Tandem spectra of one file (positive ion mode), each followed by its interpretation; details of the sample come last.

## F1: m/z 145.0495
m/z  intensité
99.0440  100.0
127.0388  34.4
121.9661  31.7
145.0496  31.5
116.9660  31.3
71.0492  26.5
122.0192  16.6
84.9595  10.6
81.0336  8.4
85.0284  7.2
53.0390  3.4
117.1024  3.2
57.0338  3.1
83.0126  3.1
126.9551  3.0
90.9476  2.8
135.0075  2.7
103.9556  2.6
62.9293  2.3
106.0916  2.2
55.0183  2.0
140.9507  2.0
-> Composition C6H9O4+; not identified further. It comes off at 2 s.
Fragment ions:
  71.0492: C4H7O+ (loss of C2H2O3)
  81.0336: C5H5O+ (loss of CH2O2 + H2O)
  85.0284: C4H5O2+ (loss of C2H4O2)
  99.0440: C5H7O2+ (loss of CH2O2)
  127.0388: C6H7O3+ (loss of H2O)
  145.0496: C6H9O4+ precursor

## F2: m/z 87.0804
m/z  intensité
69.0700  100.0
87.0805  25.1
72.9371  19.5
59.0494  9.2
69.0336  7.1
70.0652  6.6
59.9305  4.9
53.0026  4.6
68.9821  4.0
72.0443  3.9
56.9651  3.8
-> C5H11O+; most likely C5H10O as [M+H]+. No structure assigned. It comes off at 6 s.
Fragment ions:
  59.0494: C3H7O+ (loss of C2H4)
  69.0700: C5H9+ (loss of H2O)
  87.0805: C5H11O+ precursor
Chance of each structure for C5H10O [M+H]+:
  Cyclopentanol, OC1CCCC1 (0.19)
  2-methyl-3-buten-2-ol, C=CC(C)(C)O (0.05)
  other (0.76)

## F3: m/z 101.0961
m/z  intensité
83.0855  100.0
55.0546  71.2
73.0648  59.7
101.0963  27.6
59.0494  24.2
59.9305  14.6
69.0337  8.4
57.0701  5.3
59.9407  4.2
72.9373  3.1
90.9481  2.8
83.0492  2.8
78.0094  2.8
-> C6H13O+; most likely C6H12O as [M+H]+. No structure assigned. It comes off at 16 s.
Fragment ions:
  55.0546: C4H7+ (loss of C2H6O)
  57.0701: C4H9+ (loss of C2H4O)
  59.0494: C3H7O+ (loss of C3H6)
  73.0648: C4H9O+ (loss of C2H4)
  83.0855: C6H11+ (loss of H2O)
  101.0963: C6H13O+ precursor

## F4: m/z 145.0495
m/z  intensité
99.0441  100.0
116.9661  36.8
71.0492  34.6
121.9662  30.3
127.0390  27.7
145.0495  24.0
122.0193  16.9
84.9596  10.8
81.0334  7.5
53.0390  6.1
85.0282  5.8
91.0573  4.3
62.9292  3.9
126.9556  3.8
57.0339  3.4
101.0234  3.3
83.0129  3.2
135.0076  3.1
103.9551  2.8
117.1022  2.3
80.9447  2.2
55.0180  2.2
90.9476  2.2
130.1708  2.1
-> Composition C6H9O4+; not identified further. Possibly formed in the source. It comes off at 38 s.
Fragment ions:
  53.0390: C4H5+ (loss of C2H4O4)
  71.0492: C4H7O+ (loss of C2H2O3)
  81.0334: C5H5O+ (loss of CH2O2 + H2O)
  85.0282: C4H5O2+ (loss of C2H4O2)
  99.0441: C5H7O2+ (loss of CH2O2)
  127.0390: C6H7O3+ (loss of H2O)
  145.0495: C6H9O4+ precursor

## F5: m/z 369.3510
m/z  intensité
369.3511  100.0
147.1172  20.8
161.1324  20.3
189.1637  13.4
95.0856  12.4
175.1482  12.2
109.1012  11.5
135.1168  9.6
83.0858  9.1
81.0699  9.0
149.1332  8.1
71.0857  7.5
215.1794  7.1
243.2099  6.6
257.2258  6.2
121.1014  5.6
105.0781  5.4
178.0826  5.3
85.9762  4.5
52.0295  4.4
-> Composition C27H45+; not identified further. Class: Steroids and steroid derivatives. It comes off at 40 s.
Fragment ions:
  71.0857: C5H11+
  81.0699: C6H9+
  83.0858: C6H11+
  95.0856: C7H11+
  109.1012: C8H13+
  121.1014: C9H13+
  135.1168: C10H15+
  147.1172: C11H15+
  149.1332: C11H17+
  161.1324: C12H17+
  175.1482: C13H19+
  189.1637: C14H21+
  215.1794: C16H23+
  243.2099: C18H27+
  257.2258: C19H29+
  369.3511: C27H45+ precursor

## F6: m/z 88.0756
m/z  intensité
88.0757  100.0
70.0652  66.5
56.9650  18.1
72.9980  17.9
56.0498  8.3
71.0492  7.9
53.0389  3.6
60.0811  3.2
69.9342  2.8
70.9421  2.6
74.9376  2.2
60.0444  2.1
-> Composition C4H10NO+; not identified further. Possibly formed in the source. It comes off at 63 s.
Fragment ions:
  53.0389: C4H5+ (loss of H2O + NH3)
  56.0498: C3H6N+ (loss of CH4O)
  60.0811: C3H10N+ (loss of CO)
  70.0652: C4H8N+ (loss of H2O)
  71.0492: C4H7O+ (loss of NH3)
  88.0757: C4H10NO+ precursor

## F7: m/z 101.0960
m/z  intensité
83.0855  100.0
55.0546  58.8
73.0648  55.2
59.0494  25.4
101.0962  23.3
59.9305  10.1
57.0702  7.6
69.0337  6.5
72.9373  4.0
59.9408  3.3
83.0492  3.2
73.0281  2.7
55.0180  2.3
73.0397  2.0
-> C6H13O+; most likely C6H12O as [M+H]+. No structure assigned. It comes off at 64 s.
Fragment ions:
  55.0546: C4H7+ (loss of C2H6O)
  57.0702: C4H9+ (loss of C2H4O)
  59.0494: C3H7O+ (loss of C3H6)
  73.0648: C4H9O+ (loss of C2H4)
  83.0855: C6H11+ (loss of H2O)
  101.0962: C6H13O+ precursor

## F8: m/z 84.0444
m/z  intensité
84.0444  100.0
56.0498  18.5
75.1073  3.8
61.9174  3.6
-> C4H6NO+; most likely C4H5NO as [M+H]+. No structure assigned. It comes off at 65 s.
Fragment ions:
  56.0498: C3H6N+ (loss of CO)
  84.0444: C4H6NO+ precursor
Chance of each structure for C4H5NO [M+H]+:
  3-methylideneazetidin-2-one, C=C1CNC1=O (0.07)
  allyl isocyanate, C=CCN=C=O (0.05)
  3-ethenylaziridin-2-one, C=CC1NC1=O (0.04)
  other (0.84)

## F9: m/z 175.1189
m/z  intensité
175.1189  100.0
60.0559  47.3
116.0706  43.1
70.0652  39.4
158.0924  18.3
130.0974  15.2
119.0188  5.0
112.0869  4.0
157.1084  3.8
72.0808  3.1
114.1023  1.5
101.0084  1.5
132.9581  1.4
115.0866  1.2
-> Putatively Arginine (C6H14N4O2, [M+H]+): N=C(N)NCCCC(N)C(=O)O. It comes off at 90 s.
Fragment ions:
  70.0652: C4H8N+
  72.0808: C4H10N+
  112.0869: C5H10N3+ (loss of CH5NO2)
  114.1023: C5H12N3+ (loss of CH3NO2)
  115.0866: C5H11N2O+ (loss of CH4N2O)
  116.0706: C5H10NO2+ (*CCCC(N)C(=O)O)
  130.0974: C5H12N3O+ (loss of CH3NO)
  157.1084: C6H13N4O+ (loss of H2O)
  158.0924: C6H12N3O2+ (loss of NH3)
  175.1189: C6H15N4O2+ precursor

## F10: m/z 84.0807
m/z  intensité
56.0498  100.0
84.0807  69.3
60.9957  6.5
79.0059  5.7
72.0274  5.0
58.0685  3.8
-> C5H10N+; most likely C5H9N as [M+H]+. No structure assigned. It comes off at 90 s.
Fragment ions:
  56.0498: C3H6N+ (loss of C2H4)
  84.0807: C5H10N+ precursor
Chance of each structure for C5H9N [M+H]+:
  1,2,3,6-Tetrahydropyridine, C1=CCNCC1 (0.26)
  1-methyl-1-azaspiro[2.2]pentane, CN1CC12CC2 (0.05)
  N-ethylprop-2-yn-1-amine, C#CCNCC (0.04)
  other (0.65)

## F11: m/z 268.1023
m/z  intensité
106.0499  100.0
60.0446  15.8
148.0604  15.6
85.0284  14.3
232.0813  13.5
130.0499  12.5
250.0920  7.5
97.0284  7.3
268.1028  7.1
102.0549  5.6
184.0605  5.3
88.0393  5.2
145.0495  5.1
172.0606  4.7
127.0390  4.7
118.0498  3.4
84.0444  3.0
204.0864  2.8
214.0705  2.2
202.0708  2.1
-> Composition C9H18NO8+; not identified further. It comes off at 91 s.
Fragment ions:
  60.0446: C2H6NO+
  85.0284: C4H5O2+
  88.0393: C3H6NO2+
  97.0284: C5H5O2+
  102.0549: C4H8NO2+
  106.0499: C3H8NO3+
  127.0390: C6H7O3+
  130.0499: C5H8NO3+
  145.0495: C6H9O4+
  148.0604: C5H10NO4+
  172.0606: C7H10NO4+ (loss of C2H8O4)
  184.0605: C8H10NO4+ (loss of CH8O4)
  232.0813: C9H14NO6+ (loss of 2 H2O)
  250.0920: C9H16NO7+ (loss of H2O)
  268.1028: C9H18NO8+ precursor

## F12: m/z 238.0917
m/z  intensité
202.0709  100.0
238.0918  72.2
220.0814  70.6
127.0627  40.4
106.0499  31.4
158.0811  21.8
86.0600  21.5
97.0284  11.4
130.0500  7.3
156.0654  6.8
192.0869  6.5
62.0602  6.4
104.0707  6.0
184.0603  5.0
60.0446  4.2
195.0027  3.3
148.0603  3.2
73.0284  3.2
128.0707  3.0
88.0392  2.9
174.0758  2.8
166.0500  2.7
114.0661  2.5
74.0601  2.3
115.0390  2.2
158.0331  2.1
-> C8H16NO7+; most likely C8H15NO7 as [M+H]+. No structure assigned. It comes off at 92 s.
Fragment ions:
  60.0446: C2H6NO+
  62.0602: C2H8NO+
  86.0600: C4H8NO+
  97.0284: C5H5O2+
  104.0707: C4H10NO2+
  106.0499: C3H8NO3+
  130.0500: C5H8NO3+
  156.0654: C7H10NO3+ (loss of CH6O4)
  158.0811: C7H12NO3+ (loss of CH4O4)
  184.0603: C8H10NO4+ (loss of 3 H2O)
  192.0869: C7H14NO5+ (loss of CH2O2)
  202.0709: C8H12NO5+ (loss of 2 H2O)
  220.0814: C8H14NO6+ (loss of H2O)
  238.0918: C8H16NO7+ precursor

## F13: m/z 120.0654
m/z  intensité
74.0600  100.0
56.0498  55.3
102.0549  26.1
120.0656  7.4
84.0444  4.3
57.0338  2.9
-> C4H10NO3+; most likely C4H9NO3 as [M+H]+. No structure assigned. It comes off at 93 s.
Fragment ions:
  56.0498: C3H6N+ (loss of CH2O2 + H2O)
  74.0600: C3H8NO+ (loss of CH2O2)
  84.0444: C4H6NO+ (loss of 2 H2O)
  102.0549: C4H8NO2+ (loss of H2O)
  120.0656: C4H10NO3+ precursor
Chance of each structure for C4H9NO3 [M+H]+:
  threonine, CC(O)C(N)C(=O)O (0.10)
  other (0.90)

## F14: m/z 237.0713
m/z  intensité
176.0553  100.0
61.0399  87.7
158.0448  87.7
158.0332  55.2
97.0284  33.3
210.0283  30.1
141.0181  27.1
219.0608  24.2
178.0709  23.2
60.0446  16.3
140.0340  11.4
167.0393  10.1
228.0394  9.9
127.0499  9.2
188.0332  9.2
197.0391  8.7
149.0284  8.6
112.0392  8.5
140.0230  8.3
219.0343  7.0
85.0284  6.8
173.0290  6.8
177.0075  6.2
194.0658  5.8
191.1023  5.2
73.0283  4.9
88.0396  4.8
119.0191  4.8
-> C7H13N2O7+; most likely C7H12N2O7 as [M+H]+. No structure assigned. It comes off at 93 s.
Fragment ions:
  60.0446: C2H6NO+
  73.0283: C3H5O2+
  85.0284: C4H5O2+
  88.0396: C3H6NO2+
  97.0284: C5H5O2+
  112.0392: C5H6NO2+
  127.0499: C5H7N2O2+
  140.0340: C6H6NO3+ (loss of CH7NO4)
  141.0181: C6H5O4+ (loss of CH8N2O3)
  158.0448: C6H8NO4+ (loss of CH5NO3)
  176.0553: C6H10NO5+ (loss of CH3NO2)
  178.0709: C6H12NO5+ (loss of CHNO2)
  194.0658: C6H12NO6+ (loss of HNCO)
  219.0608: C7H11N2O6+ (loss of H2O)
Chance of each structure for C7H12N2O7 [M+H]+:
  NC(=O)NC1OC(C(=O)O)C(O)C(O)C1O (in silico) (0.14)
  NC(=O)NC(=O)C1OC(O)C(O)C(O)C1O (in silico) (0.04)
  other (0.82)

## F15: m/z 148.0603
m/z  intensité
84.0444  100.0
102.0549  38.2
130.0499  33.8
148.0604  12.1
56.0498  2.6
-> Neutral formula C5H9NO4 ([M+H]+); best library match glutamic acid, SMILES O=C(O)CCC(N)C(=O)O. Co-elutes with F11, which gives this ion as a fragment: possibly formed in the source. It comes off at 94 s.
Fragment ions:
  56.0498: C3H6N+ (loss of C2H4O4)
  84.0444: C4H6NO+ (loss of CH2O2 + H2O)
  102.0549: C4H8NO2+ (loss of CH2O2)
  130.0499: C5H8NO3+ (loss of H2O)
  148.0604: C5H10NO4+ precursor

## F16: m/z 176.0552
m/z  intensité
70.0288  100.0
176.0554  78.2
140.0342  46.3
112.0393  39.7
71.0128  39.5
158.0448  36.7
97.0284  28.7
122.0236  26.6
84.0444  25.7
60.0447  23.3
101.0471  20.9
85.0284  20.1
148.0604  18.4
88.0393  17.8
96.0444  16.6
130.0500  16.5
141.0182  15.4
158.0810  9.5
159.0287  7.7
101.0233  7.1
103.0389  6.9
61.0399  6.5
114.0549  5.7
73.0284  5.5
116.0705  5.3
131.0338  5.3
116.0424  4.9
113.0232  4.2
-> Composition C6H10NO5+; not identified further. Possibly formed in the source. It comes off at 94 s.
Fragment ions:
  60.0447: C2H6NO+
  70.0288: C3H4NO+
  71.0128: C3H3O2+
  73.0284: C3H5O2+
  84.0444: C4H6NO+ (loss of C2H4O4)
  85.0284: C4H5O2+ (loss of C2H5NO3)
  88.0393: C3H6NO2+ (loss of C3H4O3)
  96.0444: C5H6NO+ (loss of CH4O4)
  97.0284: C5H5O2+ (loss of CH5NO3)
  101.0233: C4H5O3+ (loss of C2H5NO2)
  103.0389: C4H7O3+ (loss of C2H3NO2)
  112.0393: C5H6NO2+ (loss of CH2O2 + H2O)
  113.0232: C5H5O3+ (loss of CH5NO2)
  114.0549: C5H8NO2+ (loss of CH2O3)
  122.0236: C6H4NO2+ (loss of 3 H2O)
  130.0500: C5H8NO3+ (loss of CH2O2)
  131.0338: C5H7O4+ (loss of CH3NO)
  140.0342: C6H6NO3+ (loss of 2 H2O)
  141.0182: C6H5O4+ (loss of H2O + NH3)
  148.0604: C5H10NO4+ (loss of CO)
  158.0448: C6H8NO4+ (loss of H2O)
  159.0287: C6H7O5+ (loss of NH3)
  176.0554: C6H10NO5+ precursor

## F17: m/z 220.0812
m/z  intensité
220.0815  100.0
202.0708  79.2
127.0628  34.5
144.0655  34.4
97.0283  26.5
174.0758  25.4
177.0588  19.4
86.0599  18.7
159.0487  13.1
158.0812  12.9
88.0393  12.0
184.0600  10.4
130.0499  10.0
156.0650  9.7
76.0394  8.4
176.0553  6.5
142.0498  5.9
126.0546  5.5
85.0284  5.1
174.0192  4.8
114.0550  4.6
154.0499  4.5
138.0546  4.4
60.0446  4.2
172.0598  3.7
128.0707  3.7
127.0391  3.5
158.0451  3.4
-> Composition C8H14NO6+; not identified further. Co-elutes with F12, which gives this ion as a fragment: possibly formed in the source. It comes off at 95 s.
Fragment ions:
  60.0446: C2H6NO+
  76.0394: C2H6NO2+
  85.0284: C4H5O2+
  86.0599: C4H8NO+
  88.0393: C3H6NO2+
  97.0283: C5H5O2+
  114.0550: C5H8NO2+
  126.0546: C6H8NO2+ (loss of C2H6O4)
  127.0391: C6H7O3+ (loss of C2H7NO3)
  128.0707: C6H10NO2+ (loss of C2H4O4)
  130.0499: C5H8NO3+ (loss of C3H6O3)
  138.0546: C7H8NO2+ (loss of CH6O4)
  142.0498: C6H8NO3+ (loss of C2H6O3)
  144.0655: C6H10NO3+ (loss of C2H4O3)
  154.0499: C7H8NO3+ (loss of CH6O3)
  156.0650: C7H10NO3+ (loss of CH2O2 + H2O)
  158.0451: C6H8NO4+ (loss of C2H6O2)
  158.0812: C7H12NO3+ (loss of CH2O3)
  172.0598: C7H10NO4+ (loss of CH4O2)
  174.0758: C7H12NO4+ (loss of CH2O2)
  176.0553: C6H10NO5+ (loss of C2H4O)
  184.0600: C8H10NO4+ (loss of 2 H2O)
  202.0708: C8H12NO5+ (loss of H2O)
  220.0815: C8H14NO6+ precursor

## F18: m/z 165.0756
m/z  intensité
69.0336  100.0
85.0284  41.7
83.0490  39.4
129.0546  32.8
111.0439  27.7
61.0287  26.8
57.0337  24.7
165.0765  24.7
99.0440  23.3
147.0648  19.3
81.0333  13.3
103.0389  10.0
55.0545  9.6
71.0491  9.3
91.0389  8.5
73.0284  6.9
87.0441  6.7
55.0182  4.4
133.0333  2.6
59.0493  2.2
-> Composition C6H13O5+; not identified further. It comes off at 95 s.
Fragment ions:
  55.0182: C3H3O+
  55.0545: C4H7+
  57.0337: C3H5O+
  61.0287: C2H5O2+
  69.0336: C4H5O+ (loss of C2H8O4)
  71.0491: C4H7O+ (loss of C2H6O4)
  73.0284: C3H5O2+ (loss of C3H8O3)
  81.0333: C5H5O+ (loss of CH8O4)
  83.0490: C5H7O+ (loss of CH6O4)
  85.0284: C4H5O2+ (loss of C2H8O3)
  87.0441: C4H7O2+ (loss of C2H6O3)
  91.0389: C3H7O3+ (loss of C3H6O2)
  99.0440: C5H7O2+ (loss of CH6O3)
  103.0389: C4H7O3+ (loss of C2H6O2)
  111.0439: C6H7O2+ (loss of 3 H2O)
  129.0546: C6H9O3+ (loss of 2 H2O)
  147.0648: C6H11O4+ (loss of H2O)
  165.0765: C6H13O5+ precursor

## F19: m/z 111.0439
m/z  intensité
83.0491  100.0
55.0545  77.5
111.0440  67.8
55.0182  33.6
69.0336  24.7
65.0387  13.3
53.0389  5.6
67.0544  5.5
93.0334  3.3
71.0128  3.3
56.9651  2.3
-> Composition C6H7O2+; not identified further. Possibly formed in the source. It comes off at 95 s.
Fragment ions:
  53.0389: C4H5+ (loss of C2H2O2)
  55.0182: C3H3O+ (loss of C3H4O)
  55.0545: C4H7+ (loss of C2O2)
  65.0387: C5H5+ (loss of CH2O2)
  67.0544: C5H7+ (loss of CO2)
  69.0336: C4H5O+ (loss of C2H2O)
  83.0491: C5H7O+ (loss of CO)
  111.0440: C6H7O2+ precursor

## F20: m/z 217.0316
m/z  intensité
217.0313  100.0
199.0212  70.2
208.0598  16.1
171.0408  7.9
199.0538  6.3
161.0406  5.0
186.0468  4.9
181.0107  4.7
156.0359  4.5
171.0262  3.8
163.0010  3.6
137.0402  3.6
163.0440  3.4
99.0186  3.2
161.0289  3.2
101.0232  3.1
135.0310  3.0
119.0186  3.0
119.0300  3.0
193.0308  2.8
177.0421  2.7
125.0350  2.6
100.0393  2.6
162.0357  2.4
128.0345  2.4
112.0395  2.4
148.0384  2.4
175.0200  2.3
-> Composition C6H10NaO7+; not identified further. It comes off at 96 s.
Fragment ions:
  101.0232: C4H5O3+
  171.0262: C5H8NaO5+ (loss of CH2O2)
  199.0212: C6H8NaO6+ (loss of H2O)
  217.0313: C6H10NaO7+ precursor
Chance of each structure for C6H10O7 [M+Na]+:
  Glucuronic acid, O=C(O)C1OC(O)C(O)C(O)C1O (0.19)
  2,3,4,5-tetrahydroxy-6-oxohexanoic acid, O=CC(O)C(O)C(O)C(O)C(=O)O (0.12)
  other (0.69)

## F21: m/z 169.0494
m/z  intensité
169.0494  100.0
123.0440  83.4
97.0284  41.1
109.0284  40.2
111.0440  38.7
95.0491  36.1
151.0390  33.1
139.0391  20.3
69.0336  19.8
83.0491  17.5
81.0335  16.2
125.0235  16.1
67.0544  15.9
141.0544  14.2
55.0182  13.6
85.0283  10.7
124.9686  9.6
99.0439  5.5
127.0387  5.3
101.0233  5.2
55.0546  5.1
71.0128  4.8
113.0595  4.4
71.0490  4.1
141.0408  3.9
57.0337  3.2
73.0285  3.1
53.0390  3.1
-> Composition C8H9O4+; not identified further. It comes off at 98 s.
Fragment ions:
  55.0182: C3H3O+
  55.0546: C4H7+
  67.0544: C5H7+
  69.0336: C4H5O+
  71.0128: C3H3O2+ (loss of C5H6O2)
  71.0490: C4H7O+ (loss of C4H2O3)
  81.0335: C5H5O+ (loss of C3H4O3)
  83.0491: C5H7O+ (loss of C3H2O3)
  85.0283: C4H5O2+ (loss of C4H4O2)
  95.0491: C6H7O+ (loss of C2H2O3)
  97.0284: C5H5O2+ (loss of C3H4O2)
  99.0439: C5H7O2+ (loss of C3H2O2)
  101.0233: C4H5O3+ (loss of C4H4O)
  109.0284: C6H5O2+ (loss of C2H4O2)
  111.0440: C6H7O2+ (loss of C2H2O2)
  113.0595: C6H9O2+ (loss of C2O2)
  123.0440: C7H7O2+ (loss of CH2O2)
  125.0235: C6H5O3+ (loss of C2H4O)
  127.0387: C6H7O3+ (loss of C2H2O)
  139.0391: C7H7O3+ (loss of CH2O)
  141.0544: C7H9O3+ (loss of CO)
  151.0390: C8H7O3+ (loss of H2O)
  169.0494: C8H9O4+ precursor

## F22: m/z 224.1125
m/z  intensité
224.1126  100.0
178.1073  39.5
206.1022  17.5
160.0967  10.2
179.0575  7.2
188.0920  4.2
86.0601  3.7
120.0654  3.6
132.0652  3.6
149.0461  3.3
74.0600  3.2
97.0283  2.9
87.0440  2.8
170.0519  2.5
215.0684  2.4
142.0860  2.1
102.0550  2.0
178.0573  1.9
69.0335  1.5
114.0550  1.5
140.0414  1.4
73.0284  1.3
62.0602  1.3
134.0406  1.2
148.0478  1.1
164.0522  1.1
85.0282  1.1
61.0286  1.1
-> C8H18NO6+; most likely C8H17NO6 as [M+H]+. No structure assigned. It comes off at 98 s.
Fragment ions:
  74.0600: C3H8NO+
  86.0601: C4H8NO+
  87.0440: C4H7O2+
  97.0283: C5H5O2+
  102.0550: C4H8NO2+
  120.0654: C4H10NO3+
  132.0652: C5H10NO3+ (loss of C3H8O3)
  142.0860: C7H12NO2+ (loss of CH6O4)
  160.0967: C7H14NO3+ (loss of CH2O2 + H2O)
  178.1073: C7H16NO4+ (loss of CH2O2)
  188.0920: C8H14NO4+ (loss of 2 H2O)
  206.1022: C8H16NO5+ (loss of H2O)
  224.1126: C8H18NO6+ precursor
Chance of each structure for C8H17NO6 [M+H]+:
  CC(O)C(NCC(O)C(O)CO)C(=O)O (0.35)
  O=C(O)C(CCO)NCC(O)C(O)CO (in silico) (0.10)
  other (0.55)

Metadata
Organism or sample type: Homo sapiens
Method: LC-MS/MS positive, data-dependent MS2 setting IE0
Material: meconium
Project: Metabolomic Profiling of Biological Reference Materials using a Multi-Platform High Resolution Mass Spectrometric Approach
Repository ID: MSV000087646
